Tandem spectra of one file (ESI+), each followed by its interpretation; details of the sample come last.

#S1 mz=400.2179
57.034(14)[C3H5O+]  69.034(13)[C4H5O+]  73.029(45)[C3H5O2+]  85.029(77)[C4H5O2+]  97.029(44)[C5H5O2+]
115.039(60)[C5H7O3+]  127.039(41)[C6H7O3+]  133.049(31)[C5H9O4+]  145.049(100)[C6H9O4+]  163.060(38)[C6H11O5+]
Result: Likely formula C16H30O10 ([M+NH4]+, ion C16H34NO10+). Estimated probability 1.00. RT = 238 s.
Possible structures for C16H30O10 [M+NH4]+ (probability): 0.10 CC(C)CCOC1OC(COC2OCC(O)C(O)C2O)C(O)C(O)C1O | 0.08 CCCCCOC1OC(COC2OCC(O)C(O)C2O)C(O)C(O)C1O (in silico) | 0.82 none of these

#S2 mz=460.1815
85.029(45)[C4H5O2+]  97.029(16)[C5H5O2+]  105.018(27)[C3H5O4+]  109.029(19)[C6H5O2+]  127.039(58)[C6H7O3+]
145.049(29)[C6H9O4+]  159.029(23)[C6H7O5+]  163.075(19)[C10H11O2+]  195.101(100)[C11H15O3+]  231.049(14)
Result: Likely formula C20H26O11 ([M+NH4]+, ion C20H30NO11+). Estimated probability 0.99. RT = 322 s.
Possible structures for C20H26O11 [M+NH4]+ (probability): 0.11 C=CCc1cc(OC)c(OC2OC(COC(=O)CC(=O)O)C(O)C(O)C2O)c(OC)c1 (in silico) | 0.89 none of these

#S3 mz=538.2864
87.045(16)[C4H7O2+]  97.029(14)[C5H5O2+]  115.039(40)[C5H7O3+]  133.049(35)[C5H9O4+]  135.117(37)[C10H15+]
149.132(23)[C11H17+]  150.076(10)[C5H12NO4+]  177.127(31)[C12H17O+]  209.153(100)[C13H21O2+]  227.164(10)[C13H23O3+]
Result: Likely formula C24H40O12 ([M+NH4]+, ion C24H44NO12+). Estimated probability 0.98. RT = 321 s

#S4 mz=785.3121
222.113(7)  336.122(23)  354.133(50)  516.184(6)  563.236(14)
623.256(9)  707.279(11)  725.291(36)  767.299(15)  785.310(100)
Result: No confident match or formula. RT = 282 s

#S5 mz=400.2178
57.034(11)[C3H5O+]  69.034(10)[C4H5O+]  73.029(45)[C3H5O2+]  85.029(64)[C4H5O2+]  97.029(46)[C5H5O2+]
115.039(49)[C5H7O3+]  127.039(32)[C6H7O3+]  133.050(23)[C5H9O4+]  145.049(100)[C6H9O4+]  163.060(40)[C6H11O5+]
Result: Likely formula C16H30O10 ([M+NH4]+, ion C16H34NO10+). Class: Fatty Acyls. Estimated probability 0.99. RT = 239 s.
Possible structures for C16H30O10 [M+NH4]+ (probability): 0.10 CC(C)CCOC1OC(COC2OCC(O)C(O)C2O)C(O)C(O)C1O | 0.08 CCCCCOC1OC(COC2OCC(O)C(O)C2O)C(O)C(O)C1O (in silico) | 0.82 none of these

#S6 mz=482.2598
73.029(27)[C3H5O2+]  85.029(33)[C4H5O2+]  93.070(51)[C7H9+]  97.029(30)[C5H5O2+]  107.086(72)[C8H11+]
115.039(34)[C5H7O3+]  127.039(22)[C6H7O3+]  133.049(51)[C5H9O4+]  135.117(100)[C10H15+]  145.049(37)[C6H9O4+]
Result: Likely formula C21H36O11 ([M+NH4]+, ion C21H40NO11+). Estimated probability 0.98. RT = 244 s

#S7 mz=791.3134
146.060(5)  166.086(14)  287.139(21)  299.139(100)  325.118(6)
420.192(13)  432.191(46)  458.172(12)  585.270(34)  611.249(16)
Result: Not annotated. RT = 293 s

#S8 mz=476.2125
69.034(19)[C4H5O+]  73.029(31)[C3H5O2+]  85.029(32)[C4H5O2+]  87.045(31)[C4H7O2+]  97.029(50)[C5H5O2+]
115.039(100)[C5H7O3+]  127.039(16)[C6H7O3+]  133.049(74)[C5H9O4+]  145.049(23)[C6H9O4+]  165.091(81)[C10H13O2+]
Result: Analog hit: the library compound | CC(C)=CCc1cc(OC2OC(COC3OCC(O)(CO)C3O)C(O)C(O)C2O)ccc1O | [M+NH4]+ | delta -14.0157 | -CH2. Likely C21H30O11, observed as [M+NH4]+. Reads as one CH2 fewer (demethylated form or lower homolog). The formula is firmer than the structure. RT = 289 s

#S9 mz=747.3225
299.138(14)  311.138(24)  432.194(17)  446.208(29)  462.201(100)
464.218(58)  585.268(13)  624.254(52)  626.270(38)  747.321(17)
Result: Unknown. RT = 275 s

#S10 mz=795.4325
124.112(7)[C8H14N+]  144.081(4)[C10H10N+]  196.133(3)[C11H18NO2+]  267.185(7)[C18H23N2+]  279.186(3)[C19H23N2+]
339.206(16)[C21H27N2O2+]  469.234(5)[C26H33N2O6+]  526.302(13)  735.410(16)[C44H55N4O6+ (loss of C2H4O2)]  795.431(100)[C46H59N4O8+ precursor]
Result: Likely formula C46H58N4O8 ([M+H]+, ion C46H59N4O8+). Estimated probability 0.95. RT = 302 s.
Possible structures for C46H58N4O8 [M+H]+ (probability): 0.46 Isoleurosine, CCC1CC2CN(CCc3c([nH]c4ccccc34)C(C(=O)OC)(c3cc4c(cc3OC)N(C)C3C(O)(C(=O)OC)C(OC(C)=O)C5(CC)C=CCN6CCC43C65)C2)C1 | 0.05 CCC12C=CCN3CCC4(c5cc(C6(C(=O)OC)CC7CN(CCc8c6[nH]c6ccccc86)CC(C)(C)C7)c(OC)cc5N(C)C4C(O)(C(=O)OC)C1OC(C)=O)C32 | 0.05 CCC1=CCN2CCC34c5cc(C6(C(=O)OC)CC7CC(CC)CN(CCc8c6[nH]c6ccccc86)C7)c(OC)cc5N(C)C3C(O)(C(=O)OC)C(OC(C)=O)C1C24 | 0.05 CCC12C=CCN3CCC4(c5cc(C6(C(=O)OC)CC7CCCCCN(CCc8c6[nH]c6ccccc86)C7)c(OC)cc5N(C)C4C(O)(C(=O)OC)C1OC(C)=O)C32 | 0.04 CCC12C=CCN3CCC4(c5cc(C6(C(=O)OC)CC7CC(C(C)C)CN(Cc8c6[nH]c6ccccc86)C7)c(OC)cc5N(C)C4C(O)(C(=O)OC)C1OC(C)=O)C32 | 0.35 none of these

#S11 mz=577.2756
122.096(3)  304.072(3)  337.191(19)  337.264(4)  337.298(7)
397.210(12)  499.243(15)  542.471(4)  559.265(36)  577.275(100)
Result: No confident match or formula. RT = 239 s

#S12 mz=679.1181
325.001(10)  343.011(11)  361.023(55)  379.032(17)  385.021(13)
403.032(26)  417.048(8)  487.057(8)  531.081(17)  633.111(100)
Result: Unassigned. RT = 270 s

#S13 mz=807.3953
228.102(13)[C14H14NO2+]  337.345(5)  469.233(100)[C26H33N2O6+]  684.325(21)  807.393(24)[C46H55N4O9+ precursor]
Result: Likely formula C46H54N4O9 ([M+H]+, ion C46H55N4O9+). Estimated probability 0.93. RT = 308 s.
Possible structures for C46H54N4O9 [M+H]+ (probability): 0.27 CCC1=CC2CC(C(=O)OC)(c3cc4c(cc3OC)N(C)C3C(O)(C(=O)OC)C(OC(C)=O)C5(CC)C=CCN6CCC43C65)c3[nH]c4ccccc4c3CCN(C1)C2=O | 0.09 CCC12CN3CCc4c5n(c6ccccc46)C(C(=O)OC)(c4cc6c(cc4OC)N(C)C4C(O)(C(=O)OC)C(OC(C)=O)C7(CC)C=CCN8CCC64C87)CC(C53)C1O2 | 0.64 none of these

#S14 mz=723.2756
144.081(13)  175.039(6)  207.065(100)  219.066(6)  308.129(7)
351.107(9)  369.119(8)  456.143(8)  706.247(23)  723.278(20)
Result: No confident match or formula. RT = 309 s

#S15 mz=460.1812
73.029(42)[C3H5O2+]  85.029(55)[C4H5O2+]  97.029(49)[C5H5O2+]  115.039(55)[C5H7O3+]  127.039(30)[C6H7O3+]
131.049(16)[C9H7O+]  133.050(66)[C5H9O4+]  145.050(56)[C6H9O4+]  149.060(100)[C9H9O2+]  163.060(13)[C6H11O5+]
Result: Ion formula C20H30NO11+; adduct and structure open. Estimated probability 1.00. RT = 268 s

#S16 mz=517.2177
144.081(17)[C10H10N+]  268.096(9)[C16H14NO3+]  269.104(7)  308.128(13)[C19H18NO3+]  320.128(19)[C20H18NO3+ (loss of C6H15NO6)]
326.138(19)[C19H20NO4+ (loss of C7H13NO5)]  338.138(28)[C20H20NO4+ (loss of C6H13NO5)]  355.165(8)[C20H23N2O4+ (loss of C6H10O5)]  500.191(100)[C26H30NO9+ (loss of NH3)]  517.218(27)[C26H33N2O9+ precursor]
Result: Ion formula C26H33N2O9+; adduct and structure open. Class: Prenol lipids. Estimated probability 0.99. RT = 255 s

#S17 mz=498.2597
145.028(4)  172.146(4)  177.054(57)[C10H9O3+]  234.112(70)[C13H16NO3+]  248.128(11)[C14H18NO3+]
304.201(4)  305.188(4)  322.212(54)[C17H28N3O3+ (loss of C10H8O3)]  481.233(32)[C27H33N2O6+ (loss of NH3)]  498.259(100)[C27H36N3O6+ precursor]
Result: Ion formula C27H36N3O6+; adduct and structure open. Estimated probability 1.00. RT = 267 s

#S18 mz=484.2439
124.925(7)  163.038(12)[C9H7O3+]  177.054(28)[C10H9O3+]  220.096(41)[C12H14NO3+]  234.113(12)[C13H16NO3+]
308.196(18)[C16H26N3O3+ (loss of C10H8O3)]  322.213(46)[C17H28N3O3+ (loss of C9H6O3)]  467.218(31)[C26H31N2O6+ (loss of NH3)]  484.244(100)[C26H34N3O6+ precursor]
Result: Likely formula C26H33N3O6 ([M+H]+, ion C26H34N3O6+). Estimated probability 0.95. RT = 254 s.
Possible structures for C26H33N3O6 [M+H]+ (probability): 0.06 Caffeoyl,feruloyl-spermidine, COc1cc(C=CC(=O)NCCCCNCCCNC(=O)C=Cc2ccc(O)c(O)c2)ccc1O | 0.05 COc1cc(C=CC(=O)NCCCN(CCCCN)C(=O)C=Cc2ccc(O)c(O)c2)ccc1O (in silico) | 0.04 COc1cc(C=CC(=O)NCCCNCCCCNC(=O)C=Cc2ccc(O)c(O)c2)ccc1O (in silico) | 0.85 none of these

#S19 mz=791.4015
136.112(15)[C9H14N+]  144.081(9)[C10H10N+]  156.081(29)[C11H10N+]  210.128(32)[C15H16N+]  251.154(62)[C17H19N2+]
263.154(12)[C18H19N2+]  335.174(32)  469.234(18)[C26H33N2O6+]  527.239(18)[C28H35N2O8+]  791.400(100)[C46H55N4O8+ precursor]
Result: Likely formula C46H54N4O8 ([M+H]+, ion C46H55N4O8+). Class: Vinca alkaloids. Estimated probability 0.97. RT = 307 s.
Possible structures (probability): 0.13 CCC1=CC2CC(C(=O)OC)(c3cc4c(cc3OC)N(C)C3C(O)(C(=O)OC)C(OC(C)=O)C5(CC)C=CCN6CCC43C65)C3=Nc4ccccc4C34CCN(C1)C24 as [M+H]+ (in silico) | 0.03 CCC1(O)CN2CCc3c([nH]c4ccccc34)C1C(C=C(C(=O)OC)c1cc3c(cc1OC)N(C)C1C(O)(C(=O)OC)C(OC(C)=O)C4(CC)C=CCN5CCC31C54)C2 as [M+H-H2O]+ | 0.84 none of these

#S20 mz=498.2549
81.071(7)[C6H9+]  115.039(8)[C5H7O3+]  123.117(30)[C9H15+]  133.050(14)[C5H9O4+]  151.112(12)[C10H15O+]
169.122(83)[C10H17O2+]  177.055(7)[C10H9O3+]  187.133(100)[C10H19O3+]  337.315(7)  498.259(8)[C21H40NO12+ precursor]
Result: Likely formula C21H36O12 ([M+NH4]+, ion C21H40NO12+). Estimated probability 0.97. RT = 269 s

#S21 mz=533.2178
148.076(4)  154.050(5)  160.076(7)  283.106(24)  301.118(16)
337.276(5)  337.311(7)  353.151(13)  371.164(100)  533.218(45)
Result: Unassigned. RT = 242 s

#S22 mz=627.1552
71.050(6)[C4H7O+]  85.029(12)[C4H5O2+]  303.051(16)[C15H11O7+]  319.044(100)[C15H11O8+]
Result: Ion formula C27H31O17+; adduct and structure open. Class: Flavonoids. Estimated probability 1.00. RT = 248 s

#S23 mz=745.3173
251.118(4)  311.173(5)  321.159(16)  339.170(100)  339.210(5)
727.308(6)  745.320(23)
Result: Unknown. RT = 293 s

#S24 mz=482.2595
73.029(27)[C3H5O2+]  85.029(32)[C4H5O2+]  93.070(47)[C7H9+]  97.029(28)[C5H5O2+]  107.086(66)[C8H11+]
115.039(22)[C5H7O3+]  127.039(23)[C6H7O3+]  133.049(28)[C5H9O4+]  135.117(100)[C10H15+]  145.050(31)[C6H9O4+]
Result: Likely formula C21H36O11 ([M+NH4]+, ion C21H40NO11+). Class: Prenol lipids. Estimated probability 0.99. RT = 244 s

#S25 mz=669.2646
63.954(4)  144.081(6)[C10H10N+]  192.875(5)  489.200(43)[C26H28F3N2O4+ (loss of C6H12O6)]  507.213(22)
615.044(6)  651.252(18)[C32H38F3N2O9+ (loss of H2O)]  669.264(100)[C32H40F3N2O10+ precursor]
Result: Best formula C32H39F3N2O10 as [M+H]+; not identified further. RT = 249 s

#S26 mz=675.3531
120.081(11)[C8H10N+]  142.122(22)[C8H16NO+]  339.207(16)[C21H27N2O2+]  349.189(19)[C19H27NO5+•]  517.213(13)[C33H29N2O4+ (loss of C8H18N2O)]
534.243(8)[C38H32NO2+ (loss of C3H15N3O3)]  544.281(25)[C32H38N3O5+ (loss of C9H9N)]  643.321(9)  658.327(15)[C41H44N3O5+ (loss of NH3)]  675.354(100)[C41H47N4O5+ precursor]
Result: Likely formula C41H46N4O5 ([M+H]+, ion C41H47N4O5+). Estimated probability 0.92. RT = 264 s

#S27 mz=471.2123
170.165(2)  307.144(14)[C19H19N2O2+ (loss of C6H12O5)]  312.816(2)  335.020(2)  339.170(9)[C20H23N2O3+ (loss of C5H8O4)]
425.130(3)  439.186(47)[C24H27N2O6+ (loss of CH4O)]  471.213(100)[C25H31N2O7+ precursor]
Result: Likely formula C25H30N2O7 ([M+H]+, ion C25H31N2O7+). Class: Strychnos alkaloids. Estimated probability 0.98. RT = 238 s.
Possible structures for C25H30N2O7 [M+H]+ (probability): 0.16 CC=C1CN2CCC34C(=C(C(=O)OC)C1CC23)Nc1c(OC2OCC(O)C(O)C2O)cccc14 | 0.84 none of these

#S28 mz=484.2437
163.039(9)[C9H7O3+]  177.054(39)[C10H9O3+]  234.112(77)[C13H16NO3+]  251.139(3)[C13H19N2O3+]  290.185(5)
305.185(7)[C17H25N2O3+ (loss of C9H9NO3)]  308.196(36)[C16H26N3O3+ (loss of C10H8O3)]  322.213(18)[C17H28N3O3+ (loss of C9H6O3)]  467.217(27)[C26H31N2O6+ (loss of NH3)]  484.244(100)[C26H34N3O6+ precursor]
Result: Ion formula C26H34N3O6+; adduct and structure open. Estimated probability 1.00. RT = 250 s

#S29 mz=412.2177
73.029(65)[C3H5O2+]  85.029(82)[C4H5O2+]  97.029(50)[C5H5O2+]  115.039(44)[C5H7O3+]  127.039(47)[C6H7O3+]
133.049(70)[C5H9O4+]  145.049(100)[C6H9O4+]  163.060(34)[C6H11O5+]  241.070(14)  259.081(14)
Result: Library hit: 3-Hexenylvicianoside; C17H30O10; [M+NH4]+; CCC=CCCOC1OC(COC2OCC(O)C(O)C2O)C(O)C(O)C1O. Regioisomers cannot be ruled out by MS2. RT = 249 s

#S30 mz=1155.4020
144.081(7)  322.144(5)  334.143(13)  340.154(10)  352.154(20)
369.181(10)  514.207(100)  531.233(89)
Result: No annotation. RT = 275 s

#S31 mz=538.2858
73.029(18)[C3H5O2+]  85.029(18)[C4H5O2+]  97.029(12)[C5H5O2+]  133.050(13)[C5H9O4+]  135.117(39)[C10H15+]
145.049(12)[C6H9O4+]  149.132(17)[C11H17+]  177.127(35)[C12H17O+]  209.153(100)[C13H21O2+]  227.164(12)[C13H23O3+]
Result: Likely formula C24H40O12 ([M+NH4]+, ion C24H44NO12+). Estimated probability 0.98. RT = 319 s

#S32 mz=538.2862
87.044(17)[C4H7O2+]  97.029(19)[C5H5O2+]  115.039(45)[C5H7O3+]  133.050(51)[C5H9O4+]  135.117(45)[C10H15+]
149.132(27)[C11H17+]  150.076(12)[C5H12NO4+]  177.127(38)[C12H17O+]  209.153(100)[C13H21O2+]  227.164(12)[C13H23O3+]
Result: Likely formula C24H40O12 ([M+NH4]+, ion C24H44NO12+). Estimated probability 0.98. RT = 320 s

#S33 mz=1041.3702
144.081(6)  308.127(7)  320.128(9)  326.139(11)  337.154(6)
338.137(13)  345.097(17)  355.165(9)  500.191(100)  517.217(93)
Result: No annotation. RT = 255 s

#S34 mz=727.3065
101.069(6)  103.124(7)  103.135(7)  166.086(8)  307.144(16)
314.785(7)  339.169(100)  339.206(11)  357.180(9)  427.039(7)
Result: Unknown. RT = 253 s

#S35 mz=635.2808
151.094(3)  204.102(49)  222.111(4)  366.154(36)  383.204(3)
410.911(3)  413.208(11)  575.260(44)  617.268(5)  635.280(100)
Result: Unassigned. RT = 238 s

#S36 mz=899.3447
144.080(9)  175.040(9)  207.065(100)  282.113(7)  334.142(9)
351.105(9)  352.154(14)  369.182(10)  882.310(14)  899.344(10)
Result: Unassigned. RT = 301 s

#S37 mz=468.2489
72.081(11)[C4H10N+]  147.044(17)[C9H7O2+]  177.054(78)[C10H9O3+]  204.102(47)[C12H14NO2+]  234.112(29)[C13H16NO3+]
275.174(19)  292.202(89)[C16H26N3O2+ (loss of C10H8O3)]  322.213(26)[C17H28N3O3+ (loss of C9H6O2)]  451.224(17)[C26H31N2O5+ (loss of NH3)]  468.249(100)[C26H34N3O5+ precursor]
Result: Ion formula C26H34N3O5+; adduct and structure open. Estimated probability 1.00. RT = 258 s

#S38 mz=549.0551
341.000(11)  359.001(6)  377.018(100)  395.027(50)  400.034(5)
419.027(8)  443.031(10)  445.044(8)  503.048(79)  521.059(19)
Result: Unassigned. RT = 273 s

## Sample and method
Sample origin: Catharanthus
Acquired on: Orbitrap Fusion
Setting: botanical garden, adult live plants
Material: flower
Study: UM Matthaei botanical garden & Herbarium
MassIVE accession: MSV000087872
